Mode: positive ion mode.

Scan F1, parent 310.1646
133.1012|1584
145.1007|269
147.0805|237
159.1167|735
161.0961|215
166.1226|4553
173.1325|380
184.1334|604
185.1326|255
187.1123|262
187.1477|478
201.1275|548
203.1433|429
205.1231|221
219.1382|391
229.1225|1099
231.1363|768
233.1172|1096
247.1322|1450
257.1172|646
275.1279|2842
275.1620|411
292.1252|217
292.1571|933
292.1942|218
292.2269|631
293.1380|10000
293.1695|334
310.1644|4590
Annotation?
Composition C16H24NO5+; not identified further. Estimated probability 1.00. Retention 5.6 min.
Fragment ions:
  133.1012 C10H13+
  159.1167 C12H15+
  166.1226 C10H16NO+
  184.1334 C10H18NO2+
  187.1477 C14H19+
  201.1275 C14H17O+
  203.1433 C14H19O+
  229.1225 C15H17O2+ (CH7NO3 lost)
  233.1172 C14H17O3+ (C2H7NO2 lost)
  247.1322 C15H19O3+ (CH5NO2 lost)
  257.1172 C16H17O3+ (2 H2O + NH3 lost)
  275.1279 C16H19O4+ (H2O + NH3 lost)
  293.1380 C16H21O5+ (NH3 lost)
  310.1644 C16H24NO5+ (precursor)

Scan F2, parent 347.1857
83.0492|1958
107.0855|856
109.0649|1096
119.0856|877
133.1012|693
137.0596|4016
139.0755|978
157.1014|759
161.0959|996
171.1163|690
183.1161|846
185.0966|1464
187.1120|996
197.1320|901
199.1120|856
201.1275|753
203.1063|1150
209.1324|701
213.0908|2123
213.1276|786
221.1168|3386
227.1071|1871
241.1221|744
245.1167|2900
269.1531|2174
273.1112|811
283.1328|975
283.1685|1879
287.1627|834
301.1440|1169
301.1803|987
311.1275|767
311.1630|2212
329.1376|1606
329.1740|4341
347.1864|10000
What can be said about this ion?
Composition C20H27O5+; not identified further. Estimated probability 1.00. Retention 5.6 min.
Fragment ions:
  83.0492 C5H7O+
  107.0855 C8H11+
  109.0649 C7H9O+
  119.0856 C9H11+
  133.1012 C10H13+
  137.0596 C8H9O2+
  139.0755 C8H11O2+
  157.1014 C12H13+
  161.0959 C11H13O+
  171.1163 C13H15+
  183.1161 C14H15+
  185.0966 C13H13O+
  187.1120 C13H15O+
  197.1320 C15H17+
  199.1120 C14H15O+
  201.1275 C14H17O+
  203.1063 C13H15O2+
  209.1324 C16H17+
  213.0908 C14H13O2+
  213.1276 C15H17O+
  221.1168 C13H17O3+
  227.1071 C15H15O2+
  241.1221 C16H17O2+
  245.1167 C15H17O3+
  269.1531 C18H21O2+ (C2H6O3 lost)
  273.1112 C16H17O4+ (C4H10O lost)
  283.1328 C18H19O3+ (C2H8O2 lost)
  283.1685 C19H23O2+ (CH2O2 + H2O lost)
  301.1440 C18H21O4+ (C2H6O lost)
  301.1803 C19H25O3+ (CH2O2 lost)
  329.1740 C20H25O4+ (H2O lost)
  347.1864 C20H27O5+ (precursor)

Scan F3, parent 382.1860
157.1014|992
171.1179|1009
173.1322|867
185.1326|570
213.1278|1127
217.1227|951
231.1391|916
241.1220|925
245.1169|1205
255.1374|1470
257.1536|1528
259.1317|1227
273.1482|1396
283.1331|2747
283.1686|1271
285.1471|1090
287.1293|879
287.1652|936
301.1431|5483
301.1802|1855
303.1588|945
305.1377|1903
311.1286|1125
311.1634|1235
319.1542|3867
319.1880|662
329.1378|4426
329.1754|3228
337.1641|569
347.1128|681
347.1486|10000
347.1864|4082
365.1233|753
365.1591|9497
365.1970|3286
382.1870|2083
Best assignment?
Ion C19H28NO7+, likely [M+NH4]+ of C19H24O7; structure open. Estimated probability 0.96. Retention 5.6 min.
Fragment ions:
  157.1014 C12H13+
  171.1179 C13H15+
  173.1322 C13H17+
  185.1326 C14H17+
  213.1278 C15H17O+
  217.1227 C14H17O2+
  241.1220 C16H17O2+
  245.1169 C15H17O3+
  255.1374 C17H19O2+
  257.1536 C17H21O2+
  273.1482 C17H21O3+
  283.1331 C18H19O3+ (CH9NO4 lost)
  287.1652 C18H23O3+ (CH5NO4 lost)
  301.1431 C18H21O4+ (CH7NO3 lost)
  303.1588 C18H23O4+ (CH5NO3 lost)
  305.1377 C17H21O5+ (C2H7NO2 lost)
  311.1286 C19H19O4+ (H9NO3 lost)
  319.1542 C18H23O5+ (CH5NO2 lost)
  329.1378 C19H21O5+ (2 H2O + NH3 lost)
  337.1641 C18H25O6+ (CH3NO lost)
  347.1486 C19H23O6+ (H2O + NH3 lost)
  365.1591 C19H25O7+ (NH3 lost)
  382.1870 C19H28NO7+ (precursor)

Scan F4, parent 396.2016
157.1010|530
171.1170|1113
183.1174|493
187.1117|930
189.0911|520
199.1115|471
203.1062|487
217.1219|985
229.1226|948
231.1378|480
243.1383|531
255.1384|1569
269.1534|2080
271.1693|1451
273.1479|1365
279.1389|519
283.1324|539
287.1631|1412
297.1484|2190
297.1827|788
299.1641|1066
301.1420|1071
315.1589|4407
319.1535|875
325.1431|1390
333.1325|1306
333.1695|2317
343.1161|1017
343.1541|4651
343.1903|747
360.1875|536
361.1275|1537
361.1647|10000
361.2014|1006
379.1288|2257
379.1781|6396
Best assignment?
Ion C20H30NO7+, likely [M+NH4]+ of C20H26O7; structure open. Estimated probability 0.96. Retention 5.6 min.
Fragment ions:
  157.1010 C12H13+
  171.1170 C13H15+
  183.1174 C14H15+
  187.1117 C13H15O+
  189.0911 C12H13O2+
  199.1115 C14H15O+
  203.1062 C13H15O2+
  217.1219 C14H17O2+
  229.1226 C15H17O2+
  231.1378 C15H19O2+
  243.1383 C16H19O2+
  255.1384 C17H19O2+
  269.1534 C18H21O2+
  271.1693 C18H23O2+
  273.1479 C17H21O3+
  279.1389 C19H19O2+
  283.1324 C18H19O3+
  297.1484 C19H21O3+ (CH9NO4 lost)
  299.1641 C19H23O3+ (CH7NO4 lost)
  315.1589 C19H23O4+ (CH7NO3 lost)
  319.1535 C18H23O5+ (C2H7NO2 lost)
  325.1431 C20H21O4+ (H9NO3 lost)
  333.1325 C18H21O6+ (C2H9NO lost)
  333.1695 C19H25O5+ (CH5NO2 lost)
  343.1541 C20H23O5+ (2 H2O + NH3 lost)
  361.1647 C20H25O6+ (H2O + NH3 lost)

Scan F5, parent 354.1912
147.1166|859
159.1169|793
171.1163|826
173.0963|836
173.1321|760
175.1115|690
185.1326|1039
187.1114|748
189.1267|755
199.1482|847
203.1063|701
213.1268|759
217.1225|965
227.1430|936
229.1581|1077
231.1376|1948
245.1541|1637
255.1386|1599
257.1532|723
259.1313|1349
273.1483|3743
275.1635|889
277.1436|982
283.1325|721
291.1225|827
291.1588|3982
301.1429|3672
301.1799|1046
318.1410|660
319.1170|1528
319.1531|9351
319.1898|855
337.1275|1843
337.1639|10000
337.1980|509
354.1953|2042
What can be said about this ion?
Ion C18H28NO6+, likely [M+NH4]+ of C18H24O6; structure open. Estimated probability 0.99. Retention 5.7 min.
Fragment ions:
  147.1166 C11H15+
  159.1169 C12H15+
  171.1163 C13H15+
  173.0963 C12H13O+
  173.1321 C13H17+
  175.1115 C12H15O+
  185.1326 C14H17+
  187.1114 C13H15O+
  189.1267 C13H17O+
  199.1482 C15H19+
  203.1063 C13H15O2+
  213.1268 C15H17O+
  217.1225 C14H17O2+
  227.1430 C16H19O+
  229.1581 C16H21O+
  231.1376 C15H19O2+
  245.1541 C16H21O2+
  255.1386 C17H19O2+ (CH9NO4 lost)
  257.1532 C17H21O2+ (CH7NO4 lost)
  273.1483 C17H21O3+ (CH7NO3 lost)
  275.1635 C17H23O3+ (CH5NO3 lost)
  277.1436 C16H21O4+ (C2H7NO2 lost)
  283.1325 C18H19O3+ (H9NO3 lost)
  291.1225 C16H19O5+ (C2H9NO lost)
  291.1588 C17H23O4+ (CH5NO2 lost)
  301.1429 C18H21O4+ (2 H2O + NH3 lost)
  319.1531 C18H23O5+ (H2O + NH3 lost)
  337.1639 C18H25O6+ (NH3 lost)
  354.1953 C18H28NO6+ (precursor)

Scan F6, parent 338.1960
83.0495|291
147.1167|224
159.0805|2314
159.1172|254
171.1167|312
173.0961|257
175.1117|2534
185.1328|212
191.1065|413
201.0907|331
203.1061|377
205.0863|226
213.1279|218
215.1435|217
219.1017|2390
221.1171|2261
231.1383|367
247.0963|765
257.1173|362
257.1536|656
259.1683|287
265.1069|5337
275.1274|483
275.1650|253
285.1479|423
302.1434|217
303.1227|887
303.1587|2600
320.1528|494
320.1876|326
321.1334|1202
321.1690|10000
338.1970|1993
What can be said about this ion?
Composition C18H28NO5+; not identified further. Estimated probability 1.00. Retention 5.7 min.
Fragment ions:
  159.0805 C11H11O+
  175.1117 C12H15O+
  191.1065 C12H15O2+
  219.1017 C13H15O3+
  221.1171 C13H17O3+
  257.1536 C17H21O2+ (CH7NO3 lost)
  265.1069 C14H17O5+ (C4H11N lost)
  275.1274 C16H19O4+ (C2H9NO lost)
  285.1479 C18H21O3+ (2 H2O + NH3 lost)
  303.1587 C18H23O4+ (H2O + NH3 lost)
  321.1690 C18H25O5+ (NH3 lost)
  338.1970 C18H28NO5+ (precursor)

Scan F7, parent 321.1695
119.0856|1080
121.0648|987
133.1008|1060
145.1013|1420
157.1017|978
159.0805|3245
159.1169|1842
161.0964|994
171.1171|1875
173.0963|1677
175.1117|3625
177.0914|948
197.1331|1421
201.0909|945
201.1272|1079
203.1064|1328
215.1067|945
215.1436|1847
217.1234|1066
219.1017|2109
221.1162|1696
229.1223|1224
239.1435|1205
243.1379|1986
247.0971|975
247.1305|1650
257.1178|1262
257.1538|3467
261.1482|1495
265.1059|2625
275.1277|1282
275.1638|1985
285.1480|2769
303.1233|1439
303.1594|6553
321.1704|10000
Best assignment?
Composition C18H25O5+; not identified further. Estimated probability 1.00. Retention 5.7 min.
Fragment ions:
  119.0856 C9H11+
  121.0648 C8H9O+
  133.1008 C10H13+
  145.1013 C11H13+
  157.1017 C12H13+
  159.0805 C11H11O+
  159.1169 C12H15+
  161.0964 C11H13O+
  171.1171 C13H15+
  173.0963 C12H13O+
  175.1117 C12H15O+
  177.0914 C11H13O2+
  197.1331 C15H17+
  201.0909 C13H13O2+
  201.1272 C14H17O+
  203.1064 C13H15O2+
  215.1067 C14H15O2+
  215.1436 C15H19O+
  217.1234 C14H17O2+
  219.1017 C13H15O3+
  229.1223 C15H17O2+ (C3H8O3 lost)
  239.1435 C17H19O+ (CH6O4 lost)
  243.1379 C16H19O2+ (C2H6O3 lost)
  247.0971 C14H15O4+ (C4H10O lost)
  257.1178 C16H17O3+ (C2H8O2 lost)
  257.1538 C17H21O2+ (CH2O2 + H2O lost)
  261.1482 C16H21O3+ (C2H4O2 lost)
  275.1277 C16H19O4+ (C2H6O lost)
  275.1638 C17H23O3+ (CH2O2 lost)
  285.1480 C18H21O3+ (2 H2O lost)
  303.1594 C18H23O4+ (H2O lost)
  321.1704 C18H25O5+ (precursor)

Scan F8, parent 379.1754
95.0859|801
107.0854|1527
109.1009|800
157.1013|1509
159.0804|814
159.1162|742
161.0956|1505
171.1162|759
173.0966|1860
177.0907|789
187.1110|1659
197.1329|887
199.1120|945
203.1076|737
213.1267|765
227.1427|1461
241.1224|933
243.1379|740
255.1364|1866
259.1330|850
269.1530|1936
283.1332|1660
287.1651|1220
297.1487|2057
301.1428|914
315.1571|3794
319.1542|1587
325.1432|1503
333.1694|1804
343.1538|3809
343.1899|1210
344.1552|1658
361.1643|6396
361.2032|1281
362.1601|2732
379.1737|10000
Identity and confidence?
Ion C20H27O7+, likely [M+H]+ of C20H26O7; structure open. Estimated probability 0.93. Retention 5.7 min.
Fragment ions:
  95.0859 C7H11+
  107.0854 C8H11+
  109.1009 C8H13+
  157.1013 C12H13+
  159.0804 C11H11O+
  159.1162 C12H15+
  161.0956 C11H13O+
  171.1162 C13H15+
  173.0966 C12H13O+
  177.0907 C11H13O2+
  187.1110 C13H15O+
  197.1329 C15H17+
  199.1120 C14H15O+
  203.1076 C13H15O2+
  213.1267 C15H17O+
  227.1427 C16H19O+
  241.1224 C16H17O2+
  243.1379 C16H19O2+
  259.1330 C16H19O3+
  269.1530 C18H21O2+
  283.1332 C18H19O3+ (C2H8O4 lost)
  287.1651 C18H23O3+ (C2H4O4 lost)
  297.1487 C19H21O3+ (CH6O4 lost)
  301.1428 C18H21O4+ (C2H6O3 lost)
  319.1542 C18H23O5+ (C2H4O2 lost)
  325.1432 C20H21O4+ (3 H2O lost)
  333.1694 C19H25O5+ (CH2O2 lost)
  343.1538 C20H23O5+ (2 H2O lost)
  361.1643 C20H25O6+ (H2O lost)
  379.1737 C20H27O7+ (precursor)

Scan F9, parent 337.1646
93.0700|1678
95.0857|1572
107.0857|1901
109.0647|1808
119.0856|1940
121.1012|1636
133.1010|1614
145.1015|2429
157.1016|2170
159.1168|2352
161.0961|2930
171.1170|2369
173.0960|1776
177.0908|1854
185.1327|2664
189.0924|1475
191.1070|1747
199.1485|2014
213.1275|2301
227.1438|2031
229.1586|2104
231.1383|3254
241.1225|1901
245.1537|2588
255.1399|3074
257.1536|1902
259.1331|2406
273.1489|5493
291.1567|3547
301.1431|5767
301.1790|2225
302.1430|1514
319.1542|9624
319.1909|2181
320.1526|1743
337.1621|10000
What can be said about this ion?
Unknown. Retention 5.7 min.

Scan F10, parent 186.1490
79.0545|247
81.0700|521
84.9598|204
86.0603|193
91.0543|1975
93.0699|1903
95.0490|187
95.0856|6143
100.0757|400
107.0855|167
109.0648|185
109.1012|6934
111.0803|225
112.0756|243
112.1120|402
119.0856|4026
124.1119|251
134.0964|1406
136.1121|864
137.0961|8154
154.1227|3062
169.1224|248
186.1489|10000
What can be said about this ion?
Composition C10H20NO2+; not identified further. Estimated probability 1.00. Retention 5.8 min.
Fragment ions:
  81.0700 C6H9+
  91.0543 C7H7+ (C3H13NO2 lost)
  93.0699 C7H9+ (C3H11NO2 lost)
  95.0856 C7H11+ (C3H9NO2 lost)
  100.0757 C5H10NO+ (C5H10O lost)
  109.1012 C8H13+ (C2H7NO2 lost)
  112.1120 C7H14N+ (C3H6O2 lost)
  119.0856 C9H11+ (CH9NO2 lost)
  134.0964 C9H12N+ (CH8O2 lost)
  136.1121 C9H14N+ (CH6O2 lost)
  137.0961 C9H13O+ (CH7NO lost)
  154.1227 C9H16NO+ (CH4O lost)
  186.1489 C10H20NO2+ (precursor)

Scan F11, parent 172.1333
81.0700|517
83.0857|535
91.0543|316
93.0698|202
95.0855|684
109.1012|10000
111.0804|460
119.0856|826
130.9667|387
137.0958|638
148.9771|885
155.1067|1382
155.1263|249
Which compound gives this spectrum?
Ion C9H18NO2+, likely [M+NH4]+ of C9H14O2; structure open. Estimated probability 0.83. Retention 5.8 min.
Fragment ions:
  81.0700 C6H9+ (C3H9NO2 lost)
  83.0857 C6H11+ (C3H7NO2 lost)
  95.0855 C7H11+ (C2H7NO2 lost)
  109.1012 C8H13+ (CH5NO2 lost)
  111.0804 C7H11O+ (C2H7NO lost)
  119.0856 C9H11+ (2 H2O + NH3 lost)
  137.0958 C9H13O+ (H2O + NH3 lost)
  155.1067 C9H15O2+ (NH3 lost)

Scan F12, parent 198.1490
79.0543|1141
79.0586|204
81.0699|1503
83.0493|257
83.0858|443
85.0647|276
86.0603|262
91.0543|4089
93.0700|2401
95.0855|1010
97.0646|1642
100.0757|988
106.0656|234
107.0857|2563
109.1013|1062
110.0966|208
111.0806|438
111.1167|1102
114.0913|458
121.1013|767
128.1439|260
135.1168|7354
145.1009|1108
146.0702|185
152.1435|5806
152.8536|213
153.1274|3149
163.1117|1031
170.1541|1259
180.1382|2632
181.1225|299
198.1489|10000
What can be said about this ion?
Composition C11H20NO2+; not identified further. Estimated probability 1.00. Retention 5.8 min.
Fragment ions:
  79.0543 C6H7+
  81.0699 C6H9+
  83.0858 C6H11+
  91.0543 C7H7+
  93.0700 C7H9+
  95.0855 C7H11+
  97.0646 C6H9O+
  100.0757 C5H10NO+ (C6H10O lost)
  107.0857 C8H11+ (C3H9NO2 lost)
  109.1013 C8H13+ (C3H7NO2 lost)
  111.0806 C7H11O+ (C4H9NO lost)
  111.1167 C8H15+ (C3H5NO2 lost)
  114.0913 C6H12NO+ (C5H8O lost)
  121.1013 C9H13+ (C2H7NO2 lost)
  135.1168 C10H15+ (CH5NO2 lost)
  145.1009 C11H13+ (2 H2O + NH3 lost)
  152.1435 C10H18N+ (CH2O2 lost)
  153.1274 C10H17O+ (CH3NO lost)
  163.1117 C11H15O+ (H2O + NH3 lost)
  170.1541 C10H20NO+ (CO lost)
  180.1382 C11H18NO+ (H2O lost)
  181.1225 C11H17O2+ (NH3 lost)
  198.1489 C11H20NO2+ (precursor)

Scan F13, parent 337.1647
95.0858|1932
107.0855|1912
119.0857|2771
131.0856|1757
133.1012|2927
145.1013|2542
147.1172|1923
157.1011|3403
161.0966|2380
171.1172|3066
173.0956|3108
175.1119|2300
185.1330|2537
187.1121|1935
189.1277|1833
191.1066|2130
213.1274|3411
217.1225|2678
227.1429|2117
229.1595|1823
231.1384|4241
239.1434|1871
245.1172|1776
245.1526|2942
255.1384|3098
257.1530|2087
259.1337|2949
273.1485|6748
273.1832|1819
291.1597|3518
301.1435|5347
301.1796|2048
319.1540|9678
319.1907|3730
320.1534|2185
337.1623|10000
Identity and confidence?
Not annotated. Retention 5.8 min.

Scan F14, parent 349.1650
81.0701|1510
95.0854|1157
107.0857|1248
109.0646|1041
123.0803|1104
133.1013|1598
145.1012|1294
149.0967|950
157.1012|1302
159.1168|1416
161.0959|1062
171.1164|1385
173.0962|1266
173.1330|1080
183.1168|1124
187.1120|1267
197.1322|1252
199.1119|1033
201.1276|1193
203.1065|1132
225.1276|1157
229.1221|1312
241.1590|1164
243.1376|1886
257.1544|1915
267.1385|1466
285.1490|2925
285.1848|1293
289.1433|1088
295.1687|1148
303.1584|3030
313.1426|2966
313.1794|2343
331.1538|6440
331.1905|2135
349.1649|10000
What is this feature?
Composition C19H25O6+; not identified further. Estimated probability 1.00. Retention 5.9 min.
Fragment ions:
  81.0701 C6H9+
  95.0854 C7H11+
  107.0857 C8H11+
  109.0646 C7H9O+
  123.0803 C8H11O+
  133.1013 C10H13+
  145.1012 C11H13+
  149.0967 C10H13O+
  157.1012 C12H13+
  159.1168 C12H15+
  161.0959 C11H13O+
  171.1164 C13H15+
  173.0962 C12H13O+
  173.1330 C13H17+
  183.1168 C14H15+
  187.1120 C13H15O+
  197.1322 C15H17+
  199.1119 C14H15O+
  201.1276 C14H17O+
  203.1065 C13H15O2+
  225.1276 C16H17O+
  229.1221 C15H17O2+
  241.1590 C17H21O+
  243.1376 C16H19O2+
  257.1544 C17H21O2+ (C2H4O4 lost)
  267.1385 C18H19O2+ (CH6O4 lost)
  285.1490 C18H21O3+ (CH2O2 + H2O lost)
  289.1433 C17H21O4+ (C2H4O2 lost)
  303.1584 C18H23O4+ (CH2O2 lost)
  313.1426 C19H21O4+ (2 H2O lost)
  331.1538 C19H23O5+ (H2O lost)
  349.1649 C19H25O6+ (precursor)

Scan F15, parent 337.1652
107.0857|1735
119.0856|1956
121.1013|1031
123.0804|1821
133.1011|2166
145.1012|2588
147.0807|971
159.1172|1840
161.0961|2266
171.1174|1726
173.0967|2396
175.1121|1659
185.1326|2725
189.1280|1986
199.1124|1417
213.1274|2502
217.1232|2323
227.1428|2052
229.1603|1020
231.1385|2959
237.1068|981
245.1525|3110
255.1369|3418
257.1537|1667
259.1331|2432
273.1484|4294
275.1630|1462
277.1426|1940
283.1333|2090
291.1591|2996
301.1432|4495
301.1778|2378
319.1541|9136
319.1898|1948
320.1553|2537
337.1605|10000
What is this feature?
No annotation. Retention 6.0 min.

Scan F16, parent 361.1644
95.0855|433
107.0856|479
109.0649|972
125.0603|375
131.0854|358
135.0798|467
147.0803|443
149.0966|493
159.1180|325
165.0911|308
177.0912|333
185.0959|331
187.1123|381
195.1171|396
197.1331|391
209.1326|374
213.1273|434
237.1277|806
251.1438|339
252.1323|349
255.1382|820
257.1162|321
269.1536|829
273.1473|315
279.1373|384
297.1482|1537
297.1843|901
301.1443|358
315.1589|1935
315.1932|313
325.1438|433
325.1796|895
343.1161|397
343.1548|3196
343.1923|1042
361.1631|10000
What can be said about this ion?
Composition C20H25O6+; not identified further. Estimated probability 1.00. Retention 6.0 min.
Fragment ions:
  95.0855 C7H11+
  107.0856 C8H11+
  109.0649 C7H9O+
  125.0603 C7H9O2+
  131.0854 C10H11+
  135.0798 C9H11O+
  147.0803 C10H11O+
  149.0966 C10H13O+
  165.0911 C10H13O2+
  177.0912 C11H13O2+
  185.0959 C13H13O+
  187.1123 C13H15O+
  195.1171 C15H15+
  197.1331 C15H17+
  209.1326 C16H17+
  213.1273 C15H17O+
  237.1277 C17H17O+
  251.1438 C18H19O+
  255.1382 C17H19O2+
  269.1536 C18H21O2+ (C2H4O4 lost)
  279.1373 C19H19O2+ (CH6O4 lost)
  297.1482 C19H21O3+ (CH2O2 + H2O lost)
  301.1443 C18H21O4+ (C2H4O2 lost)
  315.1589 C19H23O4+ (CH2O2 lost)
  325.1438 C20H21O4+ (2 H2O lost)
  343.1548 C20H23O5+ (H2O lost)
  361.1631 C20H25O6+ (precursor)

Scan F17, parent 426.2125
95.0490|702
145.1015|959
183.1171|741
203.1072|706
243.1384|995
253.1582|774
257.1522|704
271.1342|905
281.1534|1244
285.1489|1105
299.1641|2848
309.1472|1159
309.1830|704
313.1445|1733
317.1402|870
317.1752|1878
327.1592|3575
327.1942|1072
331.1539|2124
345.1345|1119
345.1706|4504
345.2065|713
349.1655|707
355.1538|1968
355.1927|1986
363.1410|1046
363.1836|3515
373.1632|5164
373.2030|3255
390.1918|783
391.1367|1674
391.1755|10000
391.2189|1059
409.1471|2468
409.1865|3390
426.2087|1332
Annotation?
Ion C21H32NO8+, likely [M+NH4]+ of C21H28O8; structure open. Estimated probability 0.96. Retention 6.1 min.
Fragment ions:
  95.0490 C6H7O+
  145.1015 C11H13+
  183.1171 C14H15+
  203.1072 C13H15O2+
  243.1384 C16H19O2+
  253.1582 C18H21O+
  281.1534 C19H21O2+
  285.1489 C18H21O3+
  299.1641 C19H23O3+
  313.1445 C19H21O4+
  317.1752 C19H25O4+
  327.1592 C20H23O4+ (CH9NO4 lost)
  331.1539 C19H23O5+ (C2H9NO3 lost)
  345.1345 C19H21O6+ (C2H11NO2 lost)
  345.1706 C20H25O5+ (CH7NO3 lost)
  349.1655 C19H25O6+ (C2H7NO2 lost)
  355.1538 C21H23O5+ (H9NO3 lost)
  390.1918 C21H28NO6+ (2 H2O lost)
  391.1755 C21H27O7+ (H2O + NH3 lost)
  409.1865 C21H29O8+ (NH3 lost)
  426.2087 C21H32NO8+ (precursor)

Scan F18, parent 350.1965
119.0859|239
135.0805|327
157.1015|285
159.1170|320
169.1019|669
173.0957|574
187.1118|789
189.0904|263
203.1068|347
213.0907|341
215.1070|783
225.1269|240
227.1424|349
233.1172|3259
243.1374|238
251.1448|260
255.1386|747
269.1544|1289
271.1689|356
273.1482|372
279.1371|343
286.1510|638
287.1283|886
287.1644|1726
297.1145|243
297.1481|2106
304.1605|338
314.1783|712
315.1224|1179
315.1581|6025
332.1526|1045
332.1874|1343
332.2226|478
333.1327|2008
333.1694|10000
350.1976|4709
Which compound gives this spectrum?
Composition C19H28NO5+; not identified further. Estimated probability 1.00. Retention 6.1 min.
Fragment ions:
  169.1019 C13H13+
  173.0957 C12H13O+
  187.1118 C13H15O+
  215.1070 C14H15O2+
  233.1172 C14H17O3+
  255.1386 C17H19O2+ (C2H9NO3 lost)
  269.1544 C18H21O2+ (CH7NO3 lost)
  287.1283 C17H19O4+ (C2H9NO lost)
  287.1644 C18H23O3+ (CH5NO2 lost)
  297.1481 C19H21O3+ (2 H2O + NH3 lost)
  315.1581 C19H23O4+ (H2O + NH3 lost)
  333.1694 C19H25O5+ (NH3 lost)
  350.1976 C19H28NO5+ (precursor)

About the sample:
Source given for the study: environmental samples
Mass spectrometer: Q Exactive
Material: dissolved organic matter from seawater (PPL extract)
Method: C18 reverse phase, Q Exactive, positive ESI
Extract: solid phase extraction (PPL), methanol
Title: Lab ETNP 2017 and 2018
Tags: DOM, marine metabolomes
Accession: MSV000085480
